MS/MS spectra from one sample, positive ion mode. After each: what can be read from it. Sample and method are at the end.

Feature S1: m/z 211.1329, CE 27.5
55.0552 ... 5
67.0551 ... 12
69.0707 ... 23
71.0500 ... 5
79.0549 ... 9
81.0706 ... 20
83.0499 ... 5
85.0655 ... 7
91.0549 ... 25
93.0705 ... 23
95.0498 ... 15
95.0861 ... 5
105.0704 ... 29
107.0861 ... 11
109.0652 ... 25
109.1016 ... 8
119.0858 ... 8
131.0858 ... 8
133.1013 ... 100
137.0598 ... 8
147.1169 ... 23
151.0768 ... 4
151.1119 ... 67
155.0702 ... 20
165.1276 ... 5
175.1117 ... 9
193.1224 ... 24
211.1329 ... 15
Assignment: [M+H]+, C12H18O3, CCC=CCC1C(=O)CCC1CC(=O)O, Jasmonic acid [level 2]. Class: Lipids and lipid-like molecules > Fatty Acyls.
Peak assignments: 211.1329 precursor | 193.1224 C12H17O2+ | 175.1117 C12H15O+ | 165.1276 C11H17O+ | 155.0702 C8H11O3+ (piece *CC1C(=O)CCC1CC(=O)O) | 151.1119 C10H15O+ (piece *C1CCC(=O)C1CC=CCC) | 147.1169 C11H15+ | 137.0598 C8H9O2+ | 133.1013 C10H13+ | 131.0858 C10H11+ | 119.0858 C9H11+ | 109.1016 C8H13+ | 109.0652 C7H9O+ | 107.0861 C8H11+ | 105.0704 C8H9+ | 95.0861 C7H11+ | 95.0498 C6H7O+ | 93.0705 C7H9+ | 91.0549 C7H7+ | 85.0655 C5H9O+ | 83.0499 C5H7O+ | 81.0706 C6H9+ | 79.0549 C6H7+ | 71.0500 C4H7O+ | 69.0707 C5H9+ (piece *CC=CCC) | 67.0551 C5H7+ | 55.0552 C4H7+ (piece *C=CCC)

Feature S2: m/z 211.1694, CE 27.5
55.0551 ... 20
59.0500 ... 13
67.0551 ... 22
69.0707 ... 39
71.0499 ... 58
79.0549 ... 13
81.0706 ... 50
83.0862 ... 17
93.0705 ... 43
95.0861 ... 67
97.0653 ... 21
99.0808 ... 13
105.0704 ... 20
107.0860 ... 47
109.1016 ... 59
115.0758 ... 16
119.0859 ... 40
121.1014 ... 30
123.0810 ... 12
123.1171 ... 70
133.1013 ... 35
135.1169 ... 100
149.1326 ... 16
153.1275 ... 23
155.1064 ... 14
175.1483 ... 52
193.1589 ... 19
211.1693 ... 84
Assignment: Ion C13H23O2+, likely [M+H]+ of C13H22O2; structure open. Confidence 0.97.
Peak assignments: 211.1693 precursor | 193.1589 C13H21O+ | 175.1483 C13H19+ | 155.1064 C9H15O2+ | 153.1275 C10H17O+ | 149.1326 C11H17+ | 135.1169 C10H15+ | 133.1013 C10H13+ | 123.1171 C9H15+ | 123.0810 C8H11O+ | 121.1014 C9H13+ | 115.0758 C6H11O2+ | 109.1016 C8H13+ | 107.0860 C8H11+ | 105.0704 C8H9+ | 99.0808 C6H11O+ | 97.0653 C6H9O+ | 95.0861 C7H11+ | 93.0705 C7H9+ | 83.0862 C6H11+ | 81.0706 C6H9+ | 79.0549 C6H7+ | 71.0499 C4H7O+ | 69.0707 C5H9+ | 67.0551 C5H7+ | 59.0500 C3H7O+ | 55.0551 C4H7+

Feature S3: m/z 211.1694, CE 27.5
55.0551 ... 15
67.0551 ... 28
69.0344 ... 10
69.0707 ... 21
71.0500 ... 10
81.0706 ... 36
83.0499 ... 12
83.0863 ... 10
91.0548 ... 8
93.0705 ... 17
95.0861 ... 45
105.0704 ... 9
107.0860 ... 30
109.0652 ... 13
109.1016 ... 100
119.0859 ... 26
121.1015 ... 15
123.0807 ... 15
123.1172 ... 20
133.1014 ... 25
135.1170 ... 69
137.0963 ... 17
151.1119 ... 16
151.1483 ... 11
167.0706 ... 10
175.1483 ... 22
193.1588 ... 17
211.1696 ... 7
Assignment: Composition C13H23O2+; not identified further. Confidence 1.00.
Peak assignments: 211.1696 precursor | 193.1588 C13H21O+ | 175.1483 C13H19+ | 151.1483 C11H19+ | 151.1119 C10H15O+ | 137.0963 C9H13O+ | 135.1170 C10H15+ | 133.1014 C10H13+ | 123.1172 C9H15+ | 123.0807 C8H11O+ | 121.1015 C9H13+ | 109.1016 C8H13+ | 109.0652 C7H9O+ | 107.0860 C8H11+ | 105.0704 C8H9+ | 95.0861 C7H11+ | 93.0705 C7H9+ | 91.0548 C7H7+ | 83.0863 C6H11+ | 83.0499 C5H7O+ | 81.0706 C6H9+ | 71.0500 C4H7O+ | 69.0707 C5H9+ | 69.0344 C4H5O+ | 67.0551 C5H7+ | 55.0551 C4H7+

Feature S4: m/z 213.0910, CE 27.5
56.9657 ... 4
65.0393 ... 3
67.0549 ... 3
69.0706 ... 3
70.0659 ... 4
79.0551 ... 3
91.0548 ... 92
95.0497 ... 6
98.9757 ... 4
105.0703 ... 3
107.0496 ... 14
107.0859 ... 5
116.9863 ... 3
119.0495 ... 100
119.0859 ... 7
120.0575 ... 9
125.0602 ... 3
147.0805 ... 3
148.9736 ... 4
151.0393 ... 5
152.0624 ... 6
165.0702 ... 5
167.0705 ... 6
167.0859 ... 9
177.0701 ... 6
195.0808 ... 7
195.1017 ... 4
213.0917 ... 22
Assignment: Composition C14H13O2+; not identified further. Class: Stilbenes. Confidence 1.00.
Peak assignments: 213.0917 precursor | 195.0808 C14H11O+ | 177.0701 C14H9+ | 167.0859 C13H11+ | 165.0702 C13H9+ | 119.0495 C8H7O+ | 107.0496 C7H7O+ | 95.0497 C6H7O+ | 91.0548 C7H7+

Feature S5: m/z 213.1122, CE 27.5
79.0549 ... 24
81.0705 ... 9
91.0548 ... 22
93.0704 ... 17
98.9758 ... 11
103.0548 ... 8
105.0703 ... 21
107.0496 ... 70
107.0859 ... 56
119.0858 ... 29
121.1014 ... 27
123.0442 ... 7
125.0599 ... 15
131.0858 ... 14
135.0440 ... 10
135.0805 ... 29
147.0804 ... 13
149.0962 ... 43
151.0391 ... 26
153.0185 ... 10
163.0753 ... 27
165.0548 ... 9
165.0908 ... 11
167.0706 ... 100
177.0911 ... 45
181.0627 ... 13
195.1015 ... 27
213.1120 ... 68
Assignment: Ion C11H17O4+, likely [M+H]+ of C11H16O4; structure open. Class: Phenols. Confidence 0.91.
Peak assignments: 213.1120 precursor | 195.1015 C11H15O3+ | 177.0911 C11H13O2+ | 167.0706 C9H11O3+ | 165.0908 C10H13O2+ | 165.0548 C9H9O3+ | 163.0753 C10H11O2+ | 151.0391 C8H7O3+ | 149.0962 C10H13O+ | 147.0804 C10H11O+ | 135.0805 C9H11O+ | 135.0440 C8H7O2+ | 131.0858 C10H11+ | 125.0599 C7H9O2+ | 123.0442 C7H7O2+ | 121.1014 C9H13+ | 119.0858 C9H11+ | 107.0859 C8H11+ | 107.0496 C7H7O+ | 105.0703 C8H9+ | 103.0548 C8H7+ | 93.0704 C7H9+ | 91.0548 C7H7+ | 81.0705 C6H9+ | 79.0549 C6H7+
Possible structures for C11H16O4 [M+H]+ (probability): 4-(3-hydroxypropyl)-2,6-dimethoxyphenol, COc1cc(CCCO)cc(OC)c1O: 38% | not listed: 62%

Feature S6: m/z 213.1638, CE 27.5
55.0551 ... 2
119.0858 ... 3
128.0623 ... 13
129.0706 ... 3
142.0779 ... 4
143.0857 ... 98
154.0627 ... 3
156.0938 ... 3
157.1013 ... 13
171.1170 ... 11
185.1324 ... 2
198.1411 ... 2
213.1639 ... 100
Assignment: Composition C16H21+; not identified further. Confidence 0.99.
Peak assignments: 213.1639 precursor | 171.1170 C13H15+ | 157.1013 C12H13+ | 143.0857 C11H11+ | 128.0623 C10H8+•

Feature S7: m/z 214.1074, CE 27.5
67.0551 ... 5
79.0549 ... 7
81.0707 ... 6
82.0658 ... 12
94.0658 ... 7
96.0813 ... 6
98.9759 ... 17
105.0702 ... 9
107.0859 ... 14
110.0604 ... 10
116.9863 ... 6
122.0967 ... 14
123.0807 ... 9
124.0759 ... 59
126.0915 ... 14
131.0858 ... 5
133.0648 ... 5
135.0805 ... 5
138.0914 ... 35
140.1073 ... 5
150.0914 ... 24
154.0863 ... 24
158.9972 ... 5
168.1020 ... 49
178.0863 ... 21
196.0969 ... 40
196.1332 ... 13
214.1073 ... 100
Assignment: Ion C10H16NO4+, likely [M+H]+ of C10H15NO4; structure open. Confidence 0.84.
Peak assignments: 214.1073 precursor | 196.0969 C10H14NO3+ | 178.0863 C10H12NO2+ | 168.1020 C9H14NO2+ | 154.0863 C8H12NO2+ | 150.0914 C9H12NO+ | 140.1073 C8H14NO+ | 138.0914 C8H12NO+ | 135.0805 C9H11O+ | 133.0648 C9H9O+ | 126.0915 C7H12NO+ | 124.0759 C7H10NO+ | 123.0807 C8H11O+ | 122.0967 C8H12N+ | 110.0604 C6H8NO+ | 107.0859 C8H11+ | 105.0702 C8H9+ | 96.0813 C6H10N+ | 94.0658 C6H8N+ | 82.0658 C5H8N+ | 81.0707 C6H9+ | 79.0549 C6H7+ | 67.0551 C5H7+
Possible structures for C10H15NO4 [M+H]+ (probability): CC1(C)OC(=O)CC2C(C(=O)O)NCC21: 7% | kainic acid, C=C(C)C1CNC(C(=O)O)C1CC(=O)O: 6% | not listed: 87%

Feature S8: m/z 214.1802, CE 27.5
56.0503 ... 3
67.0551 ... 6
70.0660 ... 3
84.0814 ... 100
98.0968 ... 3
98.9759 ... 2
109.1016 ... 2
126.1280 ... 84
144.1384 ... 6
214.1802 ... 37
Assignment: Ion C12H24NO2+, likely [M+H]+ of C12H23NO2; structure open. Confidence 0.96.
Peak assignments: 214.1802 precursor | 144.1384 C8H18NO+ | 126.1280 C8H16N+ | 84.0814 C5H10N+ | 67.0551 C5H7+

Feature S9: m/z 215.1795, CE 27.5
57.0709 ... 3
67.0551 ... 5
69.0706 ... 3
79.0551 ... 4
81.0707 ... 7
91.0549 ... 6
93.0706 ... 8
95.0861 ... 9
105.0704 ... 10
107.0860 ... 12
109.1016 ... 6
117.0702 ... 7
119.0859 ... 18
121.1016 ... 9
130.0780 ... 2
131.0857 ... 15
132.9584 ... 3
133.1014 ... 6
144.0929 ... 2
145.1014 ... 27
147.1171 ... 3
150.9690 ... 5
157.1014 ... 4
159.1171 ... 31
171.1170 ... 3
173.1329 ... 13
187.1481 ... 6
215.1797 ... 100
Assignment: Composition C16H23+; not identified further. Confidence 1.00.
Peak assignments: 215.1797 precursor | 187.1481 C14H19+ | 173.1329 C13H17+ | 171.1170 C13H15+ | 159.1171 C12H15+ | 157.1014 C12H13+ | 147.1171 C11H15+ | 145.1014 C11H13+ | 133.1014 C10H13+ | 131.0857 C10H11+ | 121.1016 C9H13+ | 119.0859 C9H11+ | 117.0702 C9H9+ | 109.1016 C8H13+ | 107.0860 C8H11+ | 105.0704 C8H9+ | 95.0861 C7H11+ | 93.0706 C7H9+ | 91.0549 C7H7+ | 81.0707 C6H9+ | 79.0551 C6H7+ | 69.0706 C5H9+ | 67.0551 C5H7+ | 57.0709 C4H9+

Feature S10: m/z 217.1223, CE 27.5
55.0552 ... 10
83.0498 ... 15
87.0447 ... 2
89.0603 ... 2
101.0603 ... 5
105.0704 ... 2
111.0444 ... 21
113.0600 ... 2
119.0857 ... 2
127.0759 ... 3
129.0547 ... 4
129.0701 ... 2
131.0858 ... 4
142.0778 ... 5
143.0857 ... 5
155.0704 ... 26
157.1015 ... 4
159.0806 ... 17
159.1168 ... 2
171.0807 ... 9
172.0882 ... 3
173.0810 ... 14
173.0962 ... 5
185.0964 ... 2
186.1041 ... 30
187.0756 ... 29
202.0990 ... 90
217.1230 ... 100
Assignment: Composition C14H17O2+; not identified further. Confidence 1.00.
Peak assignments: 217.1230 precursor | 202.0990 C13H14O2+• | 187.0756 C12H11O2+ | 186.1041 C13H14O+• | 173.0962 C12H13O+ | 171.0807 C12H11O+ | 159.0806 C11H11O+ | 157.1015 C12H13+ | 143.0857 C11H11+ | 131.0858 C10H11+ | 111.0444 C6H7O2+ | 101.0603 C5H9O2+ | 83.0498 C5H7O+ | 55.0552 C4H7+

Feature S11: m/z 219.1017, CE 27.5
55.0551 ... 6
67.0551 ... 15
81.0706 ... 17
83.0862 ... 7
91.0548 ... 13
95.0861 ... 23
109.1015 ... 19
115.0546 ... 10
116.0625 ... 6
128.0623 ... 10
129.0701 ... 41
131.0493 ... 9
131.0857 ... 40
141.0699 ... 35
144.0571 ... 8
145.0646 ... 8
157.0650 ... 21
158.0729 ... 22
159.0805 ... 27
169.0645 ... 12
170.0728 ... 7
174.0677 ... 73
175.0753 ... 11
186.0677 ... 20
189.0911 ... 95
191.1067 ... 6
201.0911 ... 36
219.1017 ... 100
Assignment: Composition C13H15O3+; not identified further. Confidence 1.00.
Peak assignments: 219.1017 precursor | 201.0911 C13H13O2+ | 191.1067 C12H15O2+ | 189.0911 C12H13O2+ | 186.0677 C12H10O2+• | 175.0753 C11H11O2+ | 174.0677 C11H10O2+• | 169.0645 C12H9O+ | 159.0805 C11H11O+ | 158.0729 C11H10O+• | 157.0650 C11H9O+ | 145.0646 C10H9O+ | 141.0699 C11H9+ | 131.0857 C10H11+ | 131.0493 C9H7O+ | 129.0701 C10H9+ | 128.0623 C10H8+• | 115.0546 C9H7+ | 95.0861 C7H11+ | 91.0548 C7H7+ | 83.0862 C6H11+ | 81.0706 C6H9+ | 67.0551 C5H7+ | 55.0551 C4H7+

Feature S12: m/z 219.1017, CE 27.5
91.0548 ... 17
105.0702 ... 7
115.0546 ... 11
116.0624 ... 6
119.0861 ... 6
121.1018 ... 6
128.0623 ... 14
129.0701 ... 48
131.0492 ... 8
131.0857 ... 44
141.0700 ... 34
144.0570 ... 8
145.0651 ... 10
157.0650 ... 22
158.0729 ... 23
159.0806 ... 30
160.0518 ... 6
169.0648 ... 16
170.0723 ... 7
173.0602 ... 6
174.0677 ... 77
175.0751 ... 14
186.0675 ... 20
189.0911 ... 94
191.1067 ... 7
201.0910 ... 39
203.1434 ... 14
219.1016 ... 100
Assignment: Composition C13H15O3+; not identified further. Confidence 1.00.
Peak assignments: 219.1016 precursor | 201.0910 C13H13O2+ | 191.1067 C12H15O2+ | 189.0911 C12H13O2+ | 186.0675 C12H10O2+• | 175.0751 C11H11O2+ | 174.0677 C11H10O2+• | 173.0602 C11H9O2+ | 169.0648 C12H9O+ | 159.0806 C11H11O+ | 158.0729 C11H10O+• | 157.0650 C11H9O+ | 145.0651 C10H9O+ | 141.0700 C11H9+ | 131.0857 C10H11+ | 131.0492 C9H7O+ | 129.0701 C10H9+ | 128.0623 C10H8+• | 121.1018 C9H13+ | 119.0861 C9H11+ | 115.0546 C9H7+ | 105.0702 C8H9+ | 91.0548 C7H7+

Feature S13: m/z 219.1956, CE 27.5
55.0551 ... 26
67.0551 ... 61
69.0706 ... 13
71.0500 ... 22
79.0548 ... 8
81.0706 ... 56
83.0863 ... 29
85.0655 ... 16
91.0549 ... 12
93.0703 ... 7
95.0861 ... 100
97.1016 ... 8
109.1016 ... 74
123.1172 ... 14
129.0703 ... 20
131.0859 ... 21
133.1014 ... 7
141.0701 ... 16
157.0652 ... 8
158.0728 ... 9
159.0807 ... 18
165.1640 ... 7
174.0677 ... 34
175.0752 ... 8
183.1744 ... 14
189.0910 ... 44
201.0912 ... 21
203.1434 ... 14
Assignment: Ion C12H27O3+, likely [M+H]+ of C12H26O3; structure open. Confidence 0.99.
Peak assignments: 183.1744 C12H23O+ | 165.1640 C12H21+ | 123.1172 C9H15+ | 109.1016 C8H13+ | 97.1016 C7H13+ | 95.0861 C7H11+ | 93.0703 C7H9+ | 85.0655 C5H9O+ | 83.0863 C6H11+ | 81.0706 C6H9+ | 79.0548 C6H7+ | 71.0500 C4H7O+ | 69.0706 C5H9+ | 67.0551 C5H7+ | 55.0551 C4H7+

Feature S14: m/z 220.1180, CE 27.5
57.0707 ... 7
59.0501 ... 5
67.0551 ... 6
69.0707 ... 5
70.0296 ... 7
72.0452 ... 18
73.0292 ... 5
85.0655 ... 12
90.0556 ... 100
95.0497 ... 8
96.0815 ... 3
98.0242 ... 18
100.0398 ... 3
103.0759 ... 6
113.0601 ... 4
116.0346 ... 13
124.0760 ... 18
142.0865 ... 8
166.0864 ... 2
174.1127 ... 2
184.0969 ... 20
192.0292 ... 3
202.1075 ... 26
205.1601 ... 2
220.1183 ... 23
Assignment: Level 2: pantothenic acid | C9H17NO5 | [M+H]+ | O=C(NCCC(=O)O)C(O)C(C)(C)CO. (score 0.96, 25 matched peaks).
Peak assignments: 220.1183 precursor | 202.1075 C9H16NO4+ | 184.0969 C9H14NO3+ | 174.1127 C8H16NO3+ | 166.0864 C9H12NO2+ | 142.0865 C7H12NO2+ | 124.0760 C7H10NO+ | 116.0346 C4H6NO3+ (piece *C(=O)NCCC(=O)O) | 113.0601 C6H9O2+ | 103.0759 C5H11O2+ (piece *C(O)C(C)(C)CO) | 100.0398 C4H6NO2+ | 98.0242 C4H4NO2+ | 96.0815 C6H10N+ | 95.0497 C6H7O+ | 90.0556 C3H8NO2+ | 85.0655 C5H9O+ | 73.0292 C3H5O2+ | 72.0452 C3H6NO+ | 70.0296 C3H4NO+ | 69.0707 C5H9+ | 67.0551 C5H7+ | 59.0501 C3H7O+ | 57.0707 C4H9+

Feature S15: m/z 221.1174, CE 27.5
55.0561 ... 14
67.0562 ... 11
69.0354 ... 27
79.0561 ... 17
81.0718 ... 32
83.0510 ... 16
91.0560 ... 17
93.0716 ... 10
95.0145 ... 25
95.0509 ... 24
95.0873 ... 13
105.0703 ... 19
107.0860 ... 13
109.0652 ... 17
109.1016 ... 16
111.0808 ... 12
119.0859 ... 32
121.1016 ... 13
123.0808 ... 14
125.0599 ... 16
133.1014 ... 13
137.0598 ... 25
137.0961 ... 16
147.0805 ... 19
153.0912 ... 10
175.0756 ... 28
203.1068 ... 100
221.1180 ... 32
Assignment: Composition C13H17O3+; not identified further. Confidence 1.00.
Peak assignments: 221.1180 precursor | 203.1068 C13H15O2+ | 175.0756 C11H11O2+ | 153.0912 C9H13O2+ | 147.0805 C10H11O+ | 137.0961 C9H13O+ | 137.0598 C8H9O2+ | 133.1014 C10H13+ | 125.0599 C7H9O2+ | 123.0808 C8H11O+ | 121.1016 C9H13+ | 119.0859 C9H11+ | 111.0808 C7H11O+ | 109.1016 C8H13+ | 109.0652 C7H9O+ | 107.0860 C8H11+ | 105.0703 C8H9+

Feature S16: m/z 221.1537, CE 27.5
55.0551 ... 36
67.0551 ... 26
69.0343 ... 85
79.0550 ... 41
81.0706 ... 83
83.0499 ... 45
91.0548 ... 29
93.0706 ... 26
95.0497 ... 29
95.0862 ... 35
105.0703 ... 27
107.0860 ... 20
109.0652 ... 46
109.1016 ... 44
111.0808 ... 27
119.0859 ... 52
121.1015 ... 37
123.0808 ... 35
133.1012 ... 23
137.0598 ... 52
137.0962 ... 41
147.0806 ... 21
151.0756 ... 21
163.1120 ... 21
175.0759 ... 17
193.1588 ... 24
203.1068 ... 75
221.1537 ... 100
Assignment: Composition C14H21O2+; not identified further. Confidence 1.00.
Peak assignments: 221.1537 precursor | 193.1588 C13H21O+ | 163.1120 C11H15O+ | 151.0756 C9H11O2+ | 147.0806 C10H11O+ | 137.0962 C9H13O+ | 137.0598 C8H9O2+ | 133.1012 C10H13+ | 123.0808 C8H11O+ | 121.1015 C9H13+ | 119.0859 C9H11+ | 111.0808 C7H11O+ | 109.1016 C8H13+ | 109.0652 C7H9O+ | 107.0860 C8H11+ | 105.0703 C8H9+ | 95.0862 C7H11+ | 95.0497 C6H7O+ | 93.0706 C7H9+ | 91.0548 C7H7+ | 83.0499 C5H7O+ | 81.0706 C6H9+ | 79.0550 C6H7+ | 69.0343 C4H5O+ | 67.0551 C5H7+ | 55.0551 C4H7+

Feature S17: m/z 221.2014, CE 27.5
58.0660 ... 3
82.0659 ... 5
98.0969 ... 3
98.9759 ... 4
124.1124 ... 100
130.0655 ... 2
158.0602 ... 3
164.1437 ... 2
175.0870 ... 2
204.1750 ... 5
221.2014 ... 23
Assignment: Ion C14H25N2+, likely [M+H]+ of C14H24N2; structure open. Confidence 0.97.
Peak assignments: 221.2014 precursor | 204.1750 C14H22N+ | 124.1124 C8H14N+ | 82.0659 C5H8N+
Possible structures for C14H24N2 [M+H]+ (probability): N,N,N',N'-tetrakis(prop-2-enyl)ethane-1,2-diamine, C=CCN(CC=C)CCN(CC=C)CC=C: 22% | N,N,N',N'-tetrakis(ethenyl)hexane-1,6-diamine, C=CN(C=C)CCCCCCN(C=C)C=C: 3% | not listed: 75%

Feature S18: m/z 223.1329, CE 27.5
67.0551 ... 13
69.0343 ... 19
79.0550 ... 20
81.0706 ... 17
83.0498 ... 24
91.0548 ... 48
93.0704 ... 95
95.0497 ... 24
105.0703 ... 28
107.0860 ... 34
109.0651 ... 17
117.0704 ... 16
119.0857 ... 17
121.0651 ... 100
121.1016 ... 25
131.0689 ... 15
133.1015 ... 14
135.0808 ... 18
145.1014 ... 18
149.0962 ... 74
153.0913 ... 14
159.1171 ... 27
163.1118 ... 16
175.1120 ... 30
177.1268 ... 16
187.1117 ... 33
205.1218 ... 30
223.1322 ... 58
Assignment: Composition C13H19O3+; not identified further. Confidence 1.00.
Peak assignments: 223.1322 precursor | 205.1218 C13H17O2+ | 187.1117 C13H15O+ | 177.1268 C12H17O+ | 175.1120 C12H15O+ | 163.1118 C11H15O+ | 159.1171 C12H15+ | 153.0913 C9H13O2+ | 149.0962 C10H13O+ | 145.1014 C11H13+ | 135.0808 C9H11O+ | 133.1015 C10H13+ | 121.1016 C9H13+ | 121.0651 C8H9O+ | 119.0857 C9H11+ | 117.0704 C9H9+ | 109.0651 C7H9O+ | 107.0860 C8H11+ | 105.0703 C8H9+ | 95.0497 C6H7O+ | 93.0704 C7H9+ | 91.0548 C7H7+ | 83.0498 C5H7O+ | 81.0706 C6H9+ | 79.0550 C6H7+ | 69.0343 C4H5O+ | 67.0551 C5H7+

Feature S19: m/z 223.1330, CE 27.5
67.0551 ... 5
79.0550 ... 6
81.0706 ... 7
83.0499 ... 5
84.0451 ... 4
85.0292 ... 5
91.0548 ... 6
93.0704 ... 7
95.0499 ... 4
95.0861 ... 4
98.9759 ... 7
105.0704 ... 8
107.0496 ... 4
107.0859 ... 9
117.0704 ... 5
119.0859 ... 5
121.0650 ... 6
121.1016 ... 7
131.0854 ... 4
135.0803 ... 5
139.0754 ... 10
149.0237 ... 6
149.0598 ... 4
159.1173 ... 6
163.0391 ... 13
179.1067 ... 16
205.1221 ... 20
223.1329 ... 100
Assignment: Composition C13H19O3+; not identified further. Confidence 1.00.
Peak assignments: 223.1329 precursor | 205.1221 C13H17O2+ | 179.1067 C11H15O2+ | 159.1173 C12H15+ | 149.0598 C9H9O2+ | 139.0754 C8H11O2+ | 135.0803 C9H11O+ | 131.0854 C10H11+ | 121.1016 C9H13+ | 121.0650 C8H9O+ | 119.0859 C9H11+ | 117.0704 C9H9+ | 107.0859 C8H11+ | 107.0496 C7H7O+ | 105.0704 C8H9+ | 95.0861 C7H11+ | 95.0499 C6H7O+ | 93.0704 C7H9+ | 91.0548 C7H7+ | 85.0292 C4H5O2+ | 83.0499 C5H7O+ | 81.0706 C6H9+ | 79.0550 C6H7+ | 67.0551 C5H7+

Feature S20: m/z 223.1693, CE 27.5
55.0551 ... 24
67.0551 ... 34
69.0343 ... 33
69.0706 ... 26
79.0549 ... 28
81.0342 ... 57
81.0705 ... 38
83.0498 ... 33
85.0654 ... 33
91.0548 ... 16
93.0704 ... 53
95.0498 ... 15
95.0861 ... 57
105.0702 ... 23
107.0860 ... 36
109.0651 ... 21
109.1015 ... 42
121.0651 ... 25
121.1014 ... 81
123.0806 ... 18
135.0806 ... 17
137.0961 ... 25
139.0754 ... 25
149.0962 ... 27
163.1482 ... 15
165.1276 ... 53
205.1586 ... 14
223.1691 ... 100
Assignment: Ion C14H23O2+, likely [M+H]+ of C14H22O2; structure open. Confidence 0.93.
Peak assignments: 223.1691 precursor | 205.1586 C14H21O+ | 165.1276 C11H17O+ | 163.1482 C12H19+ | 149.0962 C10H13O+ | 139.0754 C8H11O2+ | 137.0961 C9H13O+ | 135.0806 C9H11O+ | 123.0806 C8H11O+ | 121.1014 C9H13+ | 121.0651 C8H9O+ | 109.1015 C8H13+ | 109.0651 C7H9O+ | 107.0860 C8H11+ | 105.0702 C8H9+ | 95.0861 C7H11+ | 95.0498 C6H7O+ | 93.0704 C7H9+ | 91.0548 C7H7+ | 85.0654 C5H9O+ | 83.0498 C5H7O+ | 81.0705 C6H9+ | 81.0342 C5H5O+ | 79.0549 C6H7+ | 69.0706 C5H9+ | 69.0343 C4H5O+ | 67.0551 C5H7+ | 55.0551 C4H7+

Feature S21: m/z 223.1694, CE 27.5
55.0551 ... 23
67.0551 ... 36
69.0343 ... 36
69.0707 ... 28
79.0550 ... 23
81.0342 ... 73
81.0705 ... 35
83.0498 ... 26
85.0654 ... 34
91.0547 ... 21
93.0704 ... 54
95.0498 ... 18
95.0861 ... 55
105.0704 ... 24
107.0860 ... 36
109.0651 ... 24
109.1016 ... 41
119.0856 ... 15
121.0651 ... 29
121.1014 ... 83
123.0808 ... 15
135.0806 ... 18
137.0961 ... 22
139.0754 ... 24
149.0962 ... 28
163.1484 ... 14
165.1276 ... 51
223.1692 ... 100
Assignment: Ion C14H23O2+, likely [M+H]+ of C14H22O2; structure open. Confidence 0.93.
Peak assignments: 223.1692 precursor | 165.1276 C11H17O+ | 163.1484 C12H19+ | 149.0962 C10H13O+ | 139.0754 C8H11O2+ | 137.0961 C9H13O+ | 135.0806 C9H11O+ | 123.0808 C8H11O+ | 121.1014 C9H13+ | 121.0651 C8H9O+ | 119.0856 C9H11+ | 109.1016 C8H13+ | 109.0651 C7H9O+ | 107.0860 C8H11+ | 105.0704 C8H9+ | 95.0861 C7H11+ | 95.0498 C6H7O+ | 93.0704 C7H9+ | 91.0547 C7H7+ | 85.0654 C5H9O+ | 83.0498 C5H7O+ | 81.0705 C6H9+ | 81.0342 C5H5O+ | 79.0550 C6H7+ | 69.0707 C5H9+ | 69.0343 C4H5O+ | 67.0551 C5H7+ | 55.0551 C4H7+

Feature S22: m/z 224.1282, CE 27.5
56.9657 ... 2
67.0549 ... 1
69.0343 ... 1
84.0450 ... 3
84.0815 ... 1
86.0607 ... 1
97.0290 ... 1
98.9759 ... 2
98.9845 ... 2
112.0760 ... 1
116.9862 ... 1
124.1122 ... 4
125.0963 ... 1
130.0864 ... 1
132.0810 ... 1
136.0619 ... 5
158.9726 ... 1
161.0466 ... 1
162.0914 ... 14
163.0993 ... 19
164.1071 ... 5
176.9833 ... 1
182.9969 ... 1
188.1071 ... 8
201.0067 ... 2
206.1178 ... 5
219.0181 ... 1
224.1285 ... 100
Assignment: Composition C12H18NO3+; not identified further. Confidence 0.98.
Peak assignments: 224.1285 precursor | 206.1178 C12H16NO2+ | 188.1071 C12H14NO+ | 164.1071 C10H14NO+ | 163.0993 C10H13NO+• | 162.0914 C10H12NO+ | 132.0810 C9H10N+ | 130.0864 C6H12NO2+ | 125.0963 C8H13O+ | 124.1122 C8H14N+ | 112.0760 C6H10NO+ | 97.0290 C5H5O2+ | 86.0607 C4H8NO+ | 84.0815 C5H10N+ | 84.0450 C4H6NO+ | 69.0343 C4H5O+ | 67.0549 C5H7+

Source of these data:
Source given for the study: Punica granatum
Instrument: Q Exactive
Dataset: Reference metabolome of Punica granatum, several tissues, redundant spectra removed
